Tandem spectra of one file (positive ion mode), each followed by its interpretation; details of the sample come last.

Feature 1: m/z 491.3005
109.1011;8% <C8H13+>
137.0960;39% <C9H13O+>
153.0910;8% <C9H13O2+>
167.1067;8% <C10H15O2+>
223.1329;67% <C13H19O3+>
251.1277;100% <C14H19O4+>
263.1641;12% <C16H23O3+>
363.1802;8% <C20H27O6+>
473.2896;20% <C28H41O6+ loss of H2O>
491.3012;42% <C28H43O7+ precursor>
Annotation: The ion is C28H43O7+. Class: Pyrans. (p = 1.00). RT = 9.5 min

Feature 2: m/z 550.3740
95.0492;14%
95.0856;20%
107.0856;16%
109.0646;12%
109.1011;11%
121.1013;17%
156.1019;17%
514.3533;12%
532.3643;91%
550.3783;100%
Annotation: No confident match or formula. RT = 9.3 min

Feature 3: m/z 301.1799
107.0856;21% <C8H11+>
121.1011;16% <C9H13+>
133.1011;14% <C10H13+>
135.0803;14% <C9H11O+>
145.1013;16% <C11H13+>
177.0910;15% <C11H13O2+>
218.0935;15% <C13H14O3+•>
226.1803;21%
283.1692;41% <C19H23O2+ loss of H2O>
301.1798;100% <C19H25O3+ precursor>
Annotation: The ion is C19H25O3+. (p = 1.00). RT = 9.1 min

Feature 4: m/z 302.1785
88.0757;5% <C4H10NO+>
113.0419;6% <C6H9S+>
127.0575;9% <C7H11S+>
135.1167;10% <C10H15+>
157.1046;7% <C9H17S+>
169.1044;100% <C10H17S+>
186.1310;22% <C10H20NS+>
215.1100;81% <C11H19O2S+ loss of C4H9NO>
232.1365;38% <C11H22NO2S+ loss of C4H6O>
256.1729;13% <C14H26NOS+ loss of CH2O2>
Annotation: Ion C15H28NO3S+, likely [M+H]+ of C15H27NO3S; structure open. (p = 0.96). RT = 9.6 min

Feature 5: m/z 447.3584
81.0700;23% <C6H9+>
95.0855;22% <C7H11+>
107.0855;13% <C8H11+>
109.1012;19% <C8H13+>
114.0914;97% <C6H12NO+>
131.1179;100% <C6H15N2O+>
149.1326;13% <C11H17+>
199.1804;55% <C11H23N2O+>
403.3683;64% <C26H47N2O+ loss of CO2>
447.3587;36% <C27H47N2O3+ precursor>
Annotation: Ion C27H47N2O3+, likely [M+H]+ of C27H46N2O3; structure open. Class: Prenol lipids. (p = 0.98). RT = 9.5 min

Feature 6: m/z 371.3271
81.0700;12% <C6H9+>
93.0700;7% <C7H9+>
95.0855;11% <C7H11+>
105.0699;8% <C8H9+>
107.0855;10% <C8H11+>
109.1011;10% <C8H13+>
119.0856;9% <C9H11+>
121.1011;9% <C9H13+>
133.1011;11% <C10H13+>
268.2635;100% <C17H34NO+>
Annotation: The ion is C21H43N2O3+. (p = 1.00). RT = 9.6 min

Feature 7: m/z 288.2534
86.0965;100% <C5H12N+>
88.0757;12% <C4H10NO+>
106.0862;26% <C4H12NO2+>
125.0960;6% <C8H13O+>
146.1175;34% <C7H16NO2+>
200.1431;6%
218.1538;4%
227.2005;6% <C14H27O2+ loss of C2H7NO>
228.1958;33% <C13H26NO2+ loss of C3H8O>
270.2789;6%
Annotation: Ion C16H34NO3+, likely [M+H]+ of C16H33NO3; structure open. (p = 0.98). RT = 9.7 min

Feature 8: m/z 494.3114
84.0445;14% <C4H6NO+>
95.0856;10% <C7H11+>
107.0856;10% <C8H11+>
109.0649;10% <C7H9O+>
116.0706;27% <C5H10NO2+>
121.1011;10% <C9H13+>
149.0963;10% <C10H13O+>
248.1650;13% <C15H22NO2+>
476.3007;91% <C27H42NO6+ loss of H2O>
494.3116;100% <C27H44NO7+ precursor>
Annotation: The ion is C27H44NO7+. (p = 1.00). RT = 9.3 min

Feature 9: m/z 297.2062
81.0700;42% <C6H9+>
83.0856;39% <C6H11+>
95.0855;45% <C7H11+>
97.1011;54% <C7H13+>
99.0804;43% <C6H11O+>
125.0960;52% <C8H13O+>
129.0909;100% <C7H13O2+>
153.0909;42% <C9H13O2+>
181.0859;44% <C10H13O3+>
297.2068;47% <C17H29O4+ precursor>
Annotation: Best ion formula, uncertain: C17H29O4+. (p = 0.84). RT = 9.7 min

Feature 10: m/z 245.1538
91.0542;19% <C7H7+>
105.0699;96% <C8H9+>
133.1011;100% <C10H13+>
143.0854;36% <C11H11+>
157.1012;21% <C12H13+ loss of C4H8O2>
159.1168;22% <C12H15+ loss of C4H6O2>
161.0960;84% <C11H13O+ loss of C5H8O>
185.1323;25% <C14H17+ loss of C2H4O2>
187.1116;27% <C13H15O+ loss of C3H6O>
245.1535;48% <C16H21O2+ precursor>
Annotation: The ion is C16H21O2+. (p = 1.00). RT = 9.7 min

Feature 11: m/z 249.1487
105.0699;12% <C8H9+>
119.0855;18% <C9H11+>
121.1011;12% <C9H13+>
133.1010;26% <C10H13+>
161.1324;100% <C12H17+ loss of C3H4O3>
171.1167;14% <C13H15+ loss of C2H6O3>
189.1273;85% <C13H17O+ loss of C2H4O2>
217.1224;21% <C14H17O2+ loss of CH4O>
231.1384;12% <C15H19O2+ loss of H2O>
249.1483;92% <C15H21O3+ precursor>
Annotation: Level 3: related to the [M+H-2H2O]+ ion of a known compound, COC(=O)C1=CC(O)C23OC1CC2(C)CCC(C(C)C)O3, with -C (-12.0000 Da). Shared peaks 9, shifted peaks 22. That gives C15H21O3+. Treat the relationship as a lead only. RT = 9.6 min

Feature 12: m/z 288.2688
81.0700;47% <C6H9+>
95.0855;66% <C7H11+>
105.0699;40% <C8H9+>
107.0855;43% <C8H11+>
109.1012;65% <C8H13+>
119.0855;46% <C9H11+>
121.1011;26% <C9H13+>
133.1011;100% <C10H13+>
147.1168;53% <C11H15+>
288.2680;37% <C20H34N+ precursor>
Annotation: The ion is C20H34N+. (p = 0.98). RT = 9.5 min

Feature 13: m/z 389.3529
81.0700;36% <C6H9+>
93.0699;21% <C7H9+>
95.0855;37% <C7H11+>
100.0756;53% <C5H10NO+>
107.0855;25% <C8H11+>
109.1012;35% <C8H13+>
117.1022;94% <C5H13N2O+>
121.1012;22% <C9H13+>
185.1649;54% <C10H21N2O+>
389.3532;100% <C25H45N2O+ precursor>
Annotation: The ion is C25H45N2O+. (p = 0.91). RT = 9.6 min

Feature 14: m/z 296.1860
105.0699;9% <C8H9+>
107.0855;12% <C8H11+>
109.0648;16% <C7H9O+>
133.1012;35% <C10H13+>
135.0804;40% <C9H11O+>
143.0855;15% <C11H11+>
159.1169;27% <C12H15+>
161.0961;100% <C11H13O+>
177.1274;10% <C12H17O+>
219.1381;44% <C14H19O2+ loss of C2H7NO2>
Annotation: The ion is C16H26NO4+. (p = 1.00). RT = 9.2 min

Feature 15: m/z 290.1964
109.1012;8% <C8H13+>
111.0440;21% <C6H7O2+>
153.1273;17% <C10H17O+>
163.1117;28% <C11H15O+>
173.0960;7% <C12H13O+>
181.1222;41% <C11H17O2+>
191.1065;51% <C12H15O2+ loss of C2H13NO3>
209.1171;24% <C12H17O3+ loss of C2H11NO2>
227.1278;100% <C12H19O4+ loss of C2H9NO>
241.1433;44%
Annotation: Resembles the [M+NH4]+ spectrum of 4-Oxododecanedioic acid (O=C(O)CCCCCCCC(=O)CCC(=O)O, m/z 262.1649); the precursor differs by +C2H4. 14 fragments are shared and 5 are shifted. So [M+NH4]+ of C14H24O5. The formula is firmer than the structure. RT = 9.2 min

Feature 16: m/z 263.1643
81.0700;23% <C6H9+>
107.0855;25% <C8H11+>
109.0647;23% <C7H9O+>
119.0855;25% <C9H11+>
121.1011;23% <C9H13+>
133.1011;24% <C10H13+>
157.1013;21% <C12H13+>
203.1432;33% <C14H19O+ loss of C2H4O2>
231.1378;41% <C15H19O2+ loss of CH4O>
263.1642;100% <C16H23O3+ precursor>
Annotation: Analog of Damsin (C=C1C(=O)OC2C1CCC(C)C1CCC(=O)C12C); mass difference +14.0157, +CH2. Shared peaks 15, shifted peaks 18. Likely C16H22O3, observed as [M+H]+. The scaffold is a hypothesis. RT = 9.7 min

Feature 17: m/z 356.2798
85.0285;100% <C4H5O2+>
195.1742;6% <C13H23O+>
213.1848;5% <C13H25O2+>
297.2061;20% <C17H29O4+ loss of C3H9N>
356.2796;44% <C20H38NO4+ precursor>
Annotation: Level 3: CAR 13:1 | C20H37NO4 | [M+H]+. RT = 9.4 min

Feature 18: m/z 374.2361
98.0600;15% <C5H8NO+>
102.0549;8% <C4H8NO2+>
109.1012;11% <C8H13+>
127.1117;7% <C8H15O+>
144.0655;39% <C6H10NO3+>
148.0426;11% <C5H10NO2S+>
214.1437;100% <C11H20NO3+>
245.1203;4% <C12H21O3S+>
246.1158;35% <C11H20NO3S+>
276.1628;7% <C13H26NO3S+ loss of C6H10O>
Annotation: Ion C19H36NO4S+, likely [M+H]+ of C19H35NO4S; structure open. (p = 0.72). RT = 9.6 min

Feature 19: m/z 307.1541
187.1118;34% <C13H15O+>
201.0909;71% <C13H13O2+>
215.1069;41% <C14H15O2+ loss of C3H8O3>
225.0911;48% <C15H13O2+ loss of C2H10O3>
229.1224;68% <C15H17O2+ loss of C2H6O3>
243.1015;55% <C15H15O3+ loss of C2H8O2>
247.1328;100% <C15H19O3+ loss of C2H4O2>
275.1278;42% <C16H19O4+ loss of CH4O>
289.1795;40%
307.1526;35% <C17H23O5+ precursor>
Annotation: The ion is C17H23O5+. (p = 1.00). RT = 9.1 min

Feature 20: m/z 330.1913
95.0855;34% <C7H11+>
107.0857;28% <C8H11+>
119.0857;32% <C9H11+>
165.0547;100% <C9H9O3+>
189.0910;36%
221.1172;72% <C13H17O3+>
239.1269;29% <C13H19O4+ loss of C3H9NO2>
249.1122;45% <C14H17O4+ loss of C2H11NO2>
263.1642;33%
281.1385;53% <C15H21O5+ loss of CH7NO>
Annotation: Ion C16H28NO6+, likely [M+NH4]+ of C16H24O6; structure open. (p = 0.95). RT = 9.2 min.
Structure candidates for C16H24O6 [M+NH4]+, most likely first: Murranofuran A, CCC(C)(C(=O)OC)C(=O)C1=COC(OC)C1C(C)C(C)=O (0.10); none of these (0.90)

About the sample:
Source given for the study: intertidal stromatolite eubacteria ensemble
Mass spectrometer: Q Exactive
Preparation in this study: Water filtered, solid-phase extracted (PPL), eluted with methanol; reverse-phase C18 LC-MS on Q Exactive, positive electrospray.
Run details: setting: marine water; material: pool water (dissolved organic matter); method: C18 reverse phase, positive ESI, Q Exactive; site: S9
Dataset: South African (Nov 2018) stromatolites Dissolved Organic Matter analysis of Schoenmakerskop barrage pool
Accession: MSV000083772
